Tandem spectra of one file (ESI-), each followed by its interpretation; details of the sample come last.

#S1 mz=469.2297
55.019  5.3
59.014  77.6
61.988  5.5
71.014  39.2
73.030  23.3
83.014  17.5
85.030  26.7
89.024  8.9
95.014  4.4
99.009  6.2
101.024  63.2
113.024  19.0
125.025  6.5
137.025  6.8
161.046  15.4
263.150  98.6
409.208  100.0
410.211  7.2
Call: Composition C20H37O12-; not identified further. Likely class: Fatty Acyls. CE 27.5.
Annotated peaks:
409.208 C18H33O10- (loss of C2H4O2)
263.150 C12H23O6-
161.046 C6H9O5-
137.025 C7H5O3-
125.025 C6H5O3-
113.024 C5H5O3-
101.024 C4H5O3-
99.009 C4H3O3-
95.014 C5H3O2-
89.024 C3H5O3-
85.030 C4H5O2-
83.014 C4H3O2-
73.030 C3H5O2-
71.014 C3H3O2-
59.014 C2H3O2-
55.019 C3H3O-

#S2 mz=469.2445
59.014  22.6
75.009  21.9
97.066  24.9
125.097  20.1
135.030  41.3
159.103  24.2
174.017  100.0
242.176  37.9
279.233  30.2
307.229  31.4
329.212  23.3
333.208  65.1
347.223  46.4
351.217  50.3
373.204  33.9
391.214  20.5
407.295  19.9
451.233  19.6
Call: Composition C24H37O9-; not identified further. CE 27.5.
Annotated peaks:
391.214 C22H31O6- (loss of C2H6O3)
351.217 C20H31O5-
347.223 C21H31O4-
333.208 C20H29O4-
329.212 C21H29O3-
307.229 C19H31O3-
279.233 C18H31O2-
174.017 C6H6O6-•
159.103 C8H15O3-
135.030 C4H7O5-
125.097 C8H13O-
97.066 C6H9O-
75.009 C2H3O3-
59.014 C2H3O2-

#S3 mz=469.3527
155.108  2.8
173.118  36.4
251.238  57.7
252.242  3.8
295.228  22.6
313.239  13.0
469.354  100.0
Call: Tentative composition C27H49O6-. CE 27.5.
Annotated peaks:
469.354 C27H49O6- precursor
313.239 C18H33O4-
295.228 C18H31O3-
251.238 C17H31O-
173.118 C9H17O3-
155.108 C9H15O2-

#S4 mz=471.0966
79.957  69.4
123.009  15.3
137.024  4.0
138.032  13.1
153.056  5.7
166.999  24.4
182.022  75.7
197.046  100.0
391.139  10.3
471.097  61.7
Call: Formula only (level 4): C20H24O11S, [M-H]-. CE 27.5.
Annotated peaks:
471.097 C20H23O11S- precursor
391.139 C20H23O8- (loss of SO3)
197.046 C9H9O5-
182.022 C8H6O5-•
153.056 C8H9O3-
138.032 C7H6O3-•
137.024 C7H5O3-

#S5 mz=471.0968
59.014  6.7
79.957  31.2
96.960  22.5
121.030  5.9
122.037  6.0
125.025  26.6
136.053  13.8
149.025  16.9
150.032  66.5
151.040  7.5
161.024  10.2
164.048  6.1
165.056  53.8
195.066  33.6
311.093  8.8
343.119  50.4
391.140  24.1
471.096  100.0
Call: C20H23O11S-; most likely C20H24O11S as [M-H]-. No structure assigned. CE 27.5.
Annotated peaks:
471.096 C20H23O11S- precursor
391.140 C20H23O8- (loss of SO3)
343.119 C19H19O6-
311.093 C18H15O5-
195.066 C10H11O4-
165.056 C9H9O3-
161.024 C9H5O3-
151.040 C8H7O3-
150.032 C8H6O3-•
149.025 C8H5O3-
136.053 C8H8O2-•
125.025 C6H5O3-
121.030 C7H5O2-
96.960 HO4S-
59.014 C2H3O2-

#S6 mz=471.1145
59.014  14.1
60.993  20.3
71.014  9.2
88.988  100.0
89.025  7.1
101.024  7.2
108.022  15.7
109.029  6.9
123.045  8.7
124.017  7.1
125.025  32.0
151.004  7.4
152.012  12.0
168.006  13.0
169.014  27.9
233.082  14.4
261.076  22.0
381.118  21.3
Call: Tentative composition C20H23O13-. CE 27.5.
Annotated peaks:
261.076 C14H13O5-
233.082 C13H13O4-
169.014 C7H5O5-
168.006 C7H4O5-•
152.012 C7H4O4-•
125.025 C6H5O3-
123.045 C7H7O2-
109.029 C6H5O2-
108.022 C6H4O2-•
101.024 C4H5O3-
89.025 C3H5O3-
88.988 C2HO4-
71.014 C3H3O2-
60.993 CHO3-
59.014 C2H3O2-

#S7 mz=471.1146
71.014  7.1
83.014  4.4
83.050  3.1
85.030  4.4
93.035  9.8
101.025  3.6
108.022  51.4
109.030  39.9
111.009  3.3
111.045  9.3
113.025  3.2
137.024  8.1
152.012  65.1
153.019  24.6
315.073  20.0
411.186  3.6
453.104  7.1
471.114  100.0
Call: C20H23O13-; most likely C20H24O13 as [M-H]-. No structure assigned. CE 27.5.
Annotated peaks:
471.114 C20H23O13- precursor
453.104 C20H21O12- (loss of H2O)
315.073 C13H15O9-
153.019 C7H5O4-
152.012 C7H4O4-•
137.024 C7H5O3-
113.025 C5H5O3-
111.045 C6H7O2-
111.009 C5H3O3-
109.030 C6H5O2-
108.022 C6H4O2-•
101.025 C4H5O3-
93.035 C6H5O-
85.030 C4H5O2-
83.050 C5H7O-
83.014 C4H3O2-
71.014 C3H3O2-

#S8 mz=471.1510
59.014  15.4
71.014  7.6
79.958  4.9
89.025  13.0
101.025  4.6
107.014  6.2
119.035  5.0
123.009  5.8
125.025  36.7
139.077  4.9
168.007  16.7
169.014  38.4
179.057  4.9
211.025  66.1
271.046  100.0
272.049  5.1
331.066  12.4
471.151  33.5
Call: Tentative composition C21H27O12-. CE 27.5.
Annotated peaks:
471.151 C21H27O12- precursor
331.066 C13H15O10-
271.046 C11H11O8-
211.025 C9H7O6-
179.057 C6H11O6-
169.014 C7H5O5-
168.007 C7H4O5-•
139.077 C8H11O2-
125.025 C6H5O3-
119.035 C4H7O4-
101.025 C4H5O3-
89.025 C3H5O3-
71.014 C3H3O2-
59.014 C2H3O2-

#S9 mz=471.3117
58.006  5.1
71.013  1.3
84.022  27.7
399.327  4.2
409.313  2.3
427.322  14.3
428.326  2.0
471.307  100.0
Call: Not annotated. CE 27.5.

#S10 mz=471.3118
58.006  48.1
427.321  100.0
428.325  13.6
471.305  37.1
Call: Composition C29H43O5-; not identified further. CE 27.5.
Annotated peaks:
427.321 C28H43O3- (loss of CO2)

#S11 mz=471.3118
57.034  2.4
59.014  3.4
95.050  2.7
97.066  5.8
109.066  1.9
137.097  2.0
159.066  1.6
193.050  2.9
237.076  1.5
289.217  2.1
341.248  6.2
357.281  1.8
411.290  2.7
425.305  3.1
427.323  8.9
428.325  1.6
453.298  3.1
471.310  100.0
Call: Composition C29H43O5-; not identified further. CE 27.5.
Annotated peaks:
471.310 C29H43O5- precursor
427.323 C28H43O3- (loss of CO2)
411.290 C27H39O3- (loss of C2H4O2)
357.281 C24H37O2-
341.248 C23H33O2-
289.217 C19H29O2-
237.076 C12H13O5-
193.050 C10H9O4-
159.066 C7H11O4-
137.097 C9H13O-
109.066 C7H9O-
97.066 C6H9O-
95.050 C6H7O-
59.014 C2H3O2-
57.034 C3H5O-

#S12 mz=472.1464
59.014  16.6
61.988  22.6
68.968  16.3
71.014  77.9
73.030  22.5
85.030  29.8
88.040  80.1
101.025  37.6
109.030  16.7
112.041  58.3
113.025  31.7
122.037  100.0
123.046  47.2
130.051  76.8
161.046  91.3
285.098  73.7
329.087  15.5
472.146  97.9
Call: Tentative composition C20H26NO12-. CE 27.5.
Annotated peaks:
472.146 C20H26NO12- precursor
329.087 C14H17O9-
285.098 C13H17O7-
161.046 C6H9O5-
130.051 C5H8NO3-
123.046 C7H7O2-
122.037 C7H6O2-•
113.025 C5H5O3-
112.041 C5H6NO2-
109.030 C6H5O2-
101.025 C4H5O3-
88.040 C3H6NO2-
85.030 C4H5O2-
73.030 C3H5O2-
71.014 C3H3O2-
59.014 C2H3O2-

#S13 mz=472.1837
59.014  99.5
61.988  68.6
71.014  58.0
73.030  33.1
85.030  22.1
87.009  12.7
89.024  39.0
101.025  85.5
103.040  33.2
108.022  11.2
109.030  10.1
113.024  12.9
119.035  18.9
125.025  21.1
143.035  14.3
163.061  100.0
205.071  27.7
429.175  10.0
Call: Composition C21H30NO11-; not identified further. CE 27.5.
Annotated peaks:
163.061 C6H11O5-
143.035 C6H7O4-
125.025 C6H5O3-
119.035 C4H7O4-
113.024 C5H5O3-
109.030 C6H5O2-
108.022 C6H4O2-•
103.040 C4H7O3-
101.025 C4H5O3-
89.024 C3H5O3-
87.009 C3H3O3-
85.030 C4H5O2-
73.030 C3H5O2-
71.014 C3H3O2-
59.014 C2H3O2-

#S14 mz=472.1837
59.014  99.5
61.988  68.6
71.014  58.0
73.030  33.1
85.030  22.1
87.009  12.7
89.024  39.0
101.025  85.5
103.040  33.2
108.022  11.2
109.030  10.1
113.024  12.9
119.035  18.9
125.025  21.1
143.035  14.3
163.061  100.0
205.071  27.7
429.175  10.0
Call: Composition C21H30NO11-; not identified further. CE 27.5.
Annotated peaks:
163.061 C6H11O5-
143.035 C6H7O4-
125.025 C6H5O3-
119.035 C4H7O4-
113.024 C5H5O3-
109.030 C6H5O2-
108.022 C6H4O2-•
103.040 C4H7O3-
101.025 C4H5O3-
89.024 C3H5O3-
87.009 C3H3O3-
85.030 C4H5O2-
73.030 C3H5O2-
71.014 C3H3O2-
59.014 C2H3O2-

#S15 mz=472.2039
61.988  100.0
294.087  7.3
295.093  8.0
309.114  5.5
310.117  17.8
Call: No annotation. CE 27.5.

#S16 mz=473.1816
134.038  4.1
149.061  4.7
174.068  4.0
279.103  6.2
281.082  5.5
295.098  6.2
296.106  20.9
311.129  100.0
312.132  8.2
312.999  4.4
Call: C25H29O9-; most likely C25H30O9 as [M-H]-. No structure assigned. CE 27.5.
Annotated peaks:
311.129 C19H19O4-
296.106 C18H16O4-•
295.098 C18H15O4-
281.082 C17H13O4-
279.103 C18H15O3-
149.061 C9H9O2-

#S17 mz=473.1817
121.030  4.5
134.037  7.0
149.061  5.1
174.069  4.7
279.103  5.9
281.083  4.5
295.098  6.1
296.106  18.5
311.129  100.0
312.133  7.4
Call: C25H29O9-; most likely C25H30O9 as [M-H]-. No structure assigned. CE 27.5.
Annotated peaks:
311.129 C19H19O4-
296.106 C18H16O4-•
295.098 C18H15O4-
281.083 C17H13O4-
279.103 C18H15O3-
149.061 C9H9O2-
121.030 C7H5O2-

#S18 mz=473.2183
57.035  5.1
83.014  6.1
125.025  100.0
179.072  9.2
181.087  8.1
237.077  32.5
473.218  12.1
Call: Composition C26H33O8-; not identified further. CE 27.5.
Annotated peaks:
473.218 C26H33O8- precursor
237.077 C12H13O5-
181.087 C10H13O3-
179.072 C10H11O3-
125.025 C6H5O3-
83.014 C4H3O2-
57.035 C3H5O-

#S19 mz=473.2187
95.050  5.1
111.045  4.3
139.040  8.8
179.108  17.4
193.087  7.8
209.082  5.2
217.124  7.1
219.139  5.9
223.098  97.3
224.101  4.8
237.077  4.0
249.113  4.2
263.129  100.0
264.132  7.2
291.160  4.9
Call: C26H33O8-; most likely C26H34O8 as [M-H]-. No structure assigned. CE 27.5.
Annotated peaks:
291.160 C17H23O4-
263.129 C15H19O4-
249.113 C14H17O4-
237.077 C12H13O5-
223.098 C12H15O4-
219.139 C14H19O2-
217.124 C14H17O2-
209.082 C11H13O4-
193.087 C11H13O3-
179.108 C11H15O2-
139.040 C7H7O3-
111.045 C6H7O2-
95.050 C6H7O-
Structure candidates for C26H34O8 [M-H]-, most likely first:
Cc1c(O)c(C(=O)C(C)C)c(O)c(C(c2c(O)c(C)c(O)c(C(=O)C(C)C)c2O)C(C)C)c1O (in silico): 0.13
COc1c(C)c(O)c(CC2(C)C(O)=C(C)C(=O)C(C(=O)C(C)C)=C2O)c(O)c1C(=O)CC(C)C: 0.06
Agrimophol, CCCC(=O)c1c(O)c(CC2(C)C(=O)C(C(=O)C(C)CC)=C(O)C(C)=C2O)c(O)c(C)c1OC: 0.05
CCCC(=O)c1c(O)c(C(C)c2c(O)c(C)c(O)c(C(=O)C(C)CC)c2O)c(O)c(C)c1OC: 0.04
other: 0.72

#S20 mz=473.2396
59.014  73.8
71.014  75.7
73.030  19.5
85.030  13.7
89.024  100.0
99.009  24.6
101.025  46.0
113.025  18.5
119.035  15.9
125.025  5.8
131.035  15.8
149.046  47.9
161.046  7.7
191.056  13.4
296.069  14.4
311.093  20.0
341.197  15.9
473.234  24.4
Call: Tentative composition C23H37O10-. CE 27.5.
Annotated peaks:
473.234 C23H37O10- precursor
341.197 C18H29O6-
191.056 C7H11O6-
161.046 C6H9O5-
149.046 C5H9O5-
131.035 C5H7O4-
125.025 C6H5O3-
119.035 C4H7O4-
113.025 C5H5O3-
101.025 C4H5O3-
99.009 C4H3O3-
89.024 C3H5O3-
85.030 C4H5O2-
73.030 C3H5O2-
71.014 C3H3O2-
59.014 C2H3O2-

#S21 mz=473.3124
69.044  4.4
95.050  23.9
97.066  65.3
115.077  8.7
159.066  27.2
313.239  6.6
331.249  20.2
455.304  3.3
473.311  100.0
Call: C25H45O8-; most likely C25H46O8 as [M-H]-. No structure assigned. CE 27.5.
Annotated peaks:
473.311 C25H45O8- precursor
455.304 C25H43O7- (loss of H2O)
331.249 C18H35O5-
313.239 C18H33O4-
159.066 C7H11O4-
115.077 C6H11O2-
97.066 C6H9O-
95.050 C6H7O-

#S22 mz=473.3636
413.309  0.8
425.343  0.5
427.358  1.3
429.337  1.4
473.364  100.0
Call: Composition C30H49O4-; not identified further. CE 27.5.
Annotated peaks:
473.364 C30H49O4- precursor
429.337 C28H45O3- (loss of C2H4O)
427.358 C29H47O2- (loss of CH2O2)
425.343 C29H45O2- (loss of CH4O2)

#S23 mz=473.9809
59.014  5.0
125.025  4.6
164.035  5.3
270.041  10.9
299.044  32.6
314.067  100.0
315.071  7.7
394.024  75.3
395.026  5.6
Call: No annotation. CE 27.5.

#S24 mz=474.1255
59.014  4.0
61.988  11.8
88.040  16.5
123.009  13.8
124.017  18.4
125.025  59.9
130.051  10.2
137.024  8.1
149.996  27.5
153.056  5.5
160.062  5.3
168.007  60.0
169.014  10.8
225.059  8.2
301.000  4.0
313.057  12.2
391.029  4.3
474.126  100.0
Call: Tentative composition C19H24NO13-. CE 27.5.
Annotated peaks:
474.126 C19H24NO13- precursor
313.057 C13H13O9-
169.014 C7H5O5-
168.007 C7H4O5-•
160.062 C6H10NO4-
153.056 C8H9O3-
137.024 C7H5O3-
130.051 C5H8NO3-
125.025 C6H5O3-
124.017 C6H4O3-•
88.040 C3H6NO2-
59.014 C2H3O2-

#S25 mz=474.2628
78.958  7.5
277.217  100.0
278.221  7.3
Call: [M-H]- of LPE 18:3, C23H42NO7P (rule-based lipid annotation). The chain is known only by its carbons and double bonds. CE 27.5.
Annotated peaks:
277.217 C18H29O2-

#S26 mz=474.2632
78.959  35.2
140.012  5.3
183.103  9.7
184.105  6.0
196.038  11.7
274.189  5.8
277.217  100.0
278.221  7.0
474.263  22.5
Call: [M-H]- of LPE 18:3, C23H42NO7P (rule-based lipid annotation). The chain is known only by its carbons and double bonds. CE 27.5.
Annotated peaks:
474.263 C23H41NO7P- precursor
277.217 C18H29O2-
196.038 C5H11NO5P-
183.103 C10H15O3-
140.012 C2H7NO4P-
78.959 O3P-

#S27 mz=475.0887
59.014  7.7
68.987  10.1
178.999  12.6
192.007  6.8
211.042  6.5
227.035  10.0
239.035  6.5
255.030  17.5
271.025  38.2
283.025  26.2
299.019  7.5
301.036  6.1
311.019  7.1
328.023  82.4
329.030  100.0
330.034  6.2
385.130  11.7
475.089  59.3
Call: Level 3: related to the [M-H]- ion of quercitrin, CC1OC(Oc2c(-c3ccc(O)c(O)c3)oc3cc(O)cc(O)c3c2=O)C(O)C(O)C1O, with +CO (+27.9949 Da). Likely C22H20O12, observed as [M-H]-. The formula is firmer than the structure. CE 27.5.
Annotated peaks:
475.089 C22H19O12- precursor
329.030 C16H9O8-
301.036 C15H9O7-
227.035 C13H7O4-

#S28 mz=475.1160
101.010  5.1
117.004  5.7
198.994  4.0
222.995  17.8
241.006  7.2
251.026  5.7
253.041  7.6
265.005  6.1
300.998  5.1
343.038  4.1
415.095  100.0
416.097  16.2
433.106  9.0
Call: Unknown. CE 27.5.

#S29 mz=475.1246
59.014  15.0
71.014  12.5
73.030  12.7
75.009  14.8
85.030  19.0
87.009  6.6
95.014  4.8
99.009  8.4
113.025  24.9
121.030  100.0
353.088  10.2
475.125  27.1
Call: Composition C23H23O11-; not identified further. CE 27.5.
Annotated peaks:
475.125 C23H23O11- precursor
353.088 C16H17O9-
121.030 C7H5O2-
113.025 C5H5O3-
99.009 C4H3O3-
95.014 C5H3O2-
87.009 C3H3O3-
85.030 C4H5O2-
75.009 C2H3O3-
73.030 C3H5O2-
71.014 C3H3O2-
59.014 C2H3O2-

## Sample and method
Species named by the depositors: Callistemon rigidus
Instrument: Q Exactive
Project: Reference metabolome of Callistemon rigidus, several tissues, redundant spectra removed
